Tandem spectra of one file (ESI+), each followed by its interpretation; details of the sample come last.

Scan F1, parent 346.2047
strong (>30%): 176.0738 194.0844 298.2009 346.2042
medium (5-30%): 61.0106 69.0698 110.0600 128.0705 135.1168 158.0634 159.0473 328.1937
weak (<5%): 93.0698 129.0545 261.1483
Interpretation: Peaks explained: 298.2009 C16H28NO4+, 194.0844 C7H16NO3S+, 176.0738 C7H14NO2S+, 158.0634 C7H12NOS+, 128.0705 C6H10NO2+, 110.0600 C6H8NO+. Ion formula probably C17H32NO4S+. It comes off at 471 s.

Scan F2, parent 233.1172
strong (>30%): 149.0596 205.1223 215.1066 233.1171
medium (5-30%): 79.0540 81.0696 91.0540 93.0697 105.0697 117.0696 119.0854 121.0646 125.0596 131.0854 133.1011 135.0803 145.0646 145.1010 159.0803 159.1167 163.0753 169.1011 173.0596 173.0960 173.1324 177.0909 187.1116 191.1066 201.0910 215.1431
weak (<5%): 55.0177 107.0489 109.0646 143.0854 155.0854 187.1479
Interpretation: Fragment formulas: 215.1066 C14H15O2+, 205.1223 C13H17O2+, 173.0960 C12H13O+, 149.0596 C9H9O2+. The ion is C14H17O3+. It comes off at 472 s.

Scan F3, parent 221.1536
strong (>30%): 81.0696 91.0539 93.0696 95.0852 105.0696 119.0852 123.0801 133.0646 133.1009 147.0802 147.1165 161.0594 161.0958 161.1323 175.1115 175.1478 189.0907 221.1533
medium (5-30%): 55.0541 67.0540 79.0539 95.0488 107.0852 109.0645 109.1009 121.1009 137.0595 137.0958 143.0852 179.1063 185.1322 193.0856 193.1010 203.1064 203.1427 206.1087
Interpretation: Assigned ions: 161.0958 C11H13O+, 119.0852 C9H11+. The ion is C14H21O2+. It comes off at 472 s.

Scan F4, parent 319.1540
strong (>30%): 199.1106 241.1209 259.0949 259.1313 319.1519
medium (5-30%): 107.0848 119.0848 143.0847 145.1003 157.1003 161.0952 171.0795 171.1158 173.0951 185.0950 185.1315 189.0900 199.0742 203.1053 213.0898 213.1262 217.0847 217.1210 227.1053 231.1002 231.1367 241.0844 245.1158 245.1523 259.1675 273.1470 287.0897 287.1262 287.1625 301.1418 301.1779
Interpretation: Peaks explained: 259.1313 C16H19O3+, 259.0949 C15H15O4+, 241.1209 C16H17O2+, 199.1106 C14H15O+. The ion is C18H23O5+. It comes off at 472 s.

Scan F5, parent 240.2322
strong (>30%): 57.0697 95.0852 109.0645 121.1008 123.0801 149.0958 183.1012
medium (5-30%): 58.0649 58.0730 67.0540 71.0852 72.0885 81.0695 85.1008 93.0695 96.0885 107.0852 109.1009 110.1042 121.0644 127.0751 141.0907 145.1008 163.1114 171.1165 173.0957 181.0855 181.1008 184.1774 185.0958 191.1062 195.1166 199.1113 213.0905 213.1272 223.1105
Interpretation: Fragment formulas: 123.0801 C8H11O+, 109.0645 C7H9O+, 57.0697 C4H9+. C15H30NO+; most likely C15H26O as [M+NH4]+. No structure assigned. It comes off at 474 s.

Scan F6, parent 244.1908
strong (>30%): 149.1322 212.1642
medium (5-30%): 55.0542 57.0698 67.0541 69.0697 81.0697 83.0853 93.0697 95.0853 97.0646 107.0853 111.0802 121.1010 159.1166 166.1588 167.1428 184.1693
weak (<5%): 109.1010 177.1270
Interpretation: Peaks explained: 212.1642 C12H22NO2+, 166.1588 C11H20N+, 149.1322 C11H17+. C13H26NO3+; most likely C13H25NO3 as [M+H]+. No structure assigned. Likely class: Fatty Acyls. It comes off at 474 s.

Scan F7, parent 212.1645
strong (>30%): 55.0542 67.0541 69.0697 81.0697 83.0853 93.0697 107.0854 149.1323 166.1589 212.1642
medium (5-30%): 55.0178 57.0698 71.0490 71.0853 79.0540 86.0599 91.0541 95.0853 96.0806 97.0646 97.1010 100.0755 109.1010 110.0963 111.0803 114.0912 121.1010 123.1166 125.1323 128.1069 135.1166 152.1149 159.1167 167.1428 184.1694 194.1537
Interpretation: Fragments: 166.1589 C11H20N+, 149.1323 C11H17+, 93.0697 C7H9+, 83.0853 C6H11+, 81.0697 C6H9+, 69.0697 C5H9+. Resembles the [M+H-H2O]+ spectrum of Dodecanedioic acid (O=C(O)CCCCCCCCCCC(=O)O, m/z 213.1485); the precursor differs by +HN -O. Ion formula C12H22NO2+. Reads as O replaced by NH (such as acid to amide). The scaffold is a hypothesis. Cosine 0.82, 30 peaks. Possibly an in-source product of F6. It comes off at 474 s.

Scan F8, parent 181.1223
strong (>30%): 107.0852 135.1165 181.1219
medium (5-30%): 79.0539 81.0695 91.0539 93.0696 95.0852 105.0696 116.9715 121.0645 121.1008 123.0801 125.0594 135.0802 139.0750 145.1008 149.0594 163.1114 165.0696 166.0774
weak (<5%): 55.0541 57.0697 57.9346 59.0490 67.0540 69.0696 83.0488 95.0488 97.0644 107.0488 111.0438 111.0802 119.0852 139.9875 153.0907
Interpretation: [M+H]+, C11H16O2, CC1(C)CCCC2(C)OC(=O)C=C12, Dihydroactinidiolide [level 2]. Compound class: Benzofurans. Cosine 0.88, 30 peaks. It comes off at 475 s.

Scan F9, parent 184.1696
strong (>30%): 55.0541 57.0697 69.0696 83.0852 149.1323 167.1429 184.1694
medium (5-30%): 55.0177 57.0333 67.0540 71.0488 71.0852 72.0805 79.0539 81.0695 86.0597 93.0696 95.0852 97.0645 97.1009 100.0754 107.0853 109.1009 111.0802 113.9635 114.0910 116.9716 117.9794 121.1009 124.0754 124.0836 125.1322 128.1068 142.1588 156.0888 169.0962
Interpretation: The ion is C11H22NO+. It comes off at 476 s.

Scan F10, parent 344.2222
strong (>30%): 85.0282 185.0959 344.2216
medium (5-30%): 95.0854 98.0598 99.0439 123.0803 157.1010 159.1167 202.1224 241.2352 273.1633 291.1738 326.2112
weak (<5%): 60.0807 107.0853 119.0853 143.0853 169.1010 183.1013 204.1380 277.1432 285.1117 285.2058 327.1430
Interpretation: Peaks explained: 291.1738 C21H23O+, 273.1633 C21H21+, 202.1224 C13H16NO+, 185.0959 C13H13O+, 98.0598 C5H8NO+, 85.0282 C4H5O2+. C21H30NO3+; most likely C21H29NO3 as [M+H]+. No structure assigned. It comes off at 478 s.

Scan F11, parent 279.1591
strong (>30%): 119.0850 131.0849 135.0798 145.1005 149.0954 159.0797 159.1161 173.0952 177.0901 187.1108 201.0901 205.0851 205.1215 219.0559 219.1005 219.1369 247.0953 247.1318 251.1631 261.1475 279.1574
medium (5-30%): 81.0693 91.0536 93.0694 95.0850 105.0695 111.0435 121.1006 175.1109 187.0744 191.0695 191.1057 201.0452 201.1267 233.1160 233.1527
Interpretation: Peaks explained: 219.1005 C13H15O3+, 159.0797 C11H11O+, 145.1005 C11H13+, 131.0849 C10H11+. The ion is C16H23O4+. It comes off at 480 s.

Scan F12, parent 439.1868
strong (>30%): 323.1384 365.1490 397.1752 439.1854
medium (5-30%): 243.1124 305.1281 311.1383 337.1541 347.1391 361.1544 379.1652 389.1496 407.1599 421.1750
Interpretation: Peaks explained: 421.1750 C24H25N2O5+, 397.1752 C22H25N2O5+, 365.1490 C21H21N2O4+, 323.1384 C19H19N2O3+. C24H27N2O6+; most likely C24H26N2O6 as [M+H]+. No structure assigned. It comes off at 481 s.

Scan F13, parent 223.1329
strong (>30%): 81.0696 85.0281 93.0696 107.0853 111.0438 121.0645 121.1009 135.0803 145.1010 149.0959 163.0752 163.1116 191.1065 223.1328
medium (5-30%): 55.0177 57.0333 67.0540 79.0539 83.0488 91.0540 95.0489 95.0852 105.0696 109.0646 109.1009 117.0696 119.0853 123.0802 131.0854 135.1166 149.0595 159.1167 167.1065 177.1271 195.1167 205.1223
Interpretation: Fragments: 163.1116 C11H15O+, 107.0853 C8H11+. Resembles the [M+H]+ spectrum of Eremofortin B (CC(C)=C1CC2(C)C(=CC1=O)C1OC1C(O)C2C, m/z 249.1485); the precursor differs by -C2H2. That gives C13H18O3 ([M+H]+). The link is tentative. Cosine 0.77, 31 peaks. It comes off at 481 s.

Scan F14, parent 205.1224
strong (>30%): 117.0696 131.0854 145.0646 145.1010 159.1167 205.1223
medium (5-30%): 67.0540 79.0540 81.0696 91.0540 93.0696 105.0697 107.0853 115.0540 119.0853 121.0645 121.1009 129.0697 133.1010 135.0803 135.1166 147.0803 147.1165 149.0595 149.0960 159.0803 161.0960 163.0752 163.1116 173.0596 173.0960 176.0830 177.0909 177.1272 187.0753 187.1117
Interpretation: Assigned ions: 145.1010 C11H13+, 131.0854 C10H11+, 117.0696 C9H9+. The ion is C13H17O2+. It comes off at 485 s.

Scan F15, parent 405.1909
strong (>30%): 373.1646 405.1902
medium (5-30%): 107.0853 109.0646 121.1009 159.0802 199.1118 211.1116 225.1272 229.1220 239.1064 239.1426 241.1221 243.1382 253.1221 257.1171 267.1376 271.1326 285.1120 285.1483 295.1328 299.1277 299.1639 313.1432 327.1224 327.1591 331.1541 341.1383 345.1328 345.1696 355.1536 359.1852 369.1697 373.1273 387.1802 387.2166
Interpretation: Peaks explained: 373.1646 C21H25O6+, 345.1696 C20H25O5+, 327.1591 C20H23O4+, 313.1432 C19H21O4+. C22H29O7+; most likely C22H28O7 as [M+H]+. No structure assigned. It comes off at 485 s.

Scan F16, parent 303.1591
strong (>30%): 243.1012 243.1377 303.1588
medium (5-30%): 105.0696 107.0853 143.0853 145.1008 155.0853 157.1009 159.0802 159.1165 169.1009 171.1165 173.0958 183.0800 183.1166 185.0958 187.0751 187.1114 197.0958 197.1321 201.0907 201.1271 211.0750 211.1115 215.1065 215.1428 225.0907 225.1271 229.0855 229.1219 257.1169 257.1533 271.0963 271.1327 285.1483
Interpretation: Main product ions: 285.1483 C18H21O3+, 243.1377 C16H19O2+, 243.1012 C15H15O3+, 229.1219 C15H17O2+, 215.1065 C14H15O2+, 183.1166 C14H15+. The ion is C18H23O4+. It comes off at 485 s.

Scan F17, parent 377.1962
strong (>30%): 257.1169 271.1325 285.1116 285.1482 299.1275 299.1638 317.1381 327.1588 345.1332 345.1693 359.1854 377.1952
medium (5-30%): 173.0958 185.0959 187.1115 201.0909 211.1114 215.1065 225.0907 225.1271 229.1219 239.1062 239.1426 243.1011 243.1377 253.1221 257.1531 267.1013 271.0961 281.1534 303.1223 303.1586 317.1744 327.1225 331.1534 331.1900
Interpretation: Fragments: 359.1854 C21H27O5+, 345.1693 C20H25O5+, 317.1381 C18H21O5+, 299.1638 C19H23O3+, 299.1275 C18H19O4+, 257.1169 C16H17O3+. C21H29O6+; most likely C21H28O6 as [M+H]+. No structure assigned. It comes off at 486 s.

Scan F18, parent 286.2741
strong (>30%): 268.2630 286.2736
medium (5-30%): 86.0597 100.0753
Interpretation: Peaks explained: 268.2630 C17H34NO+, 100.0753 C5H10NO+, 86.0597 C4H8NO+. C17H36NO2+; most likely C17H35NO2 as [M+H]+. No structure assigned. It comes off at 486 s.

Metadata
Mass spectrometer: Orbitrap Fusion Lumos
Method: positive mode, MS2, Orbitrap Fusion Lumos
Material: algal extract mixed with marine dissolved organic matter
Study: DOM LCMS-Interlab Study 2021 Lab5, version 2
